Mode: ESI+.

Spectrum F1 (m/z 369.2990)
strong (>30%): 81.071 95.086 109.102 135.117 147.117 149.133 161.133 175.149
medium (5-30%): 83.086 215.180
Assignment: Ion formula C22H41O4+; adduct and structure open. Estimated probability 0.95. Eluted at 837 s.

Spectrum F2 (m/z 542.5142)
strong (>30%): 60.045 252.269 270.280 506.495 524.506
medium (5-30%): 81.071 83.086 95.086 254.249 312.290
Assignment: Assigned ions: 524.506 C33H66NO3+, 506.495 C33H64NO2+, 270.280 C17H36NO+, 252.269 C17H34N+. C33H68NO4+; most likely C33H67NO4 as [M+H]+. No structure assigned. Likely class: Sphingolipids. Estimated probability 0.97. Eluted at 837 s.

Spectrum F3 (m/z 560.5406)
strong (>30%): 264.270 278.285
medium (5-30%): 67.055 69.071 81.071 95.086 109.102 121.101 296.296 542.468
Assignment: Main product ions: 278.285 C19H36N+, 264.270 C18H34N+, 95.086 C7H11+, 81.071 C6H9+. [M+H-H2O]+ of Cer 37:2;O2, C37H71NO3 (rule-based lipid annotation). Only the total of carbons and double bonds is known. Eluted at 838 s.

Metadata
Source given for the study: cereal vinegar sediment (food)
Mass spectrometer: Q Exactive HF-X
Material: cereal vinegar sediment
Method: positive mode, HSS T3, Q Exactive HF-X
Extract: 80% methanol
Study: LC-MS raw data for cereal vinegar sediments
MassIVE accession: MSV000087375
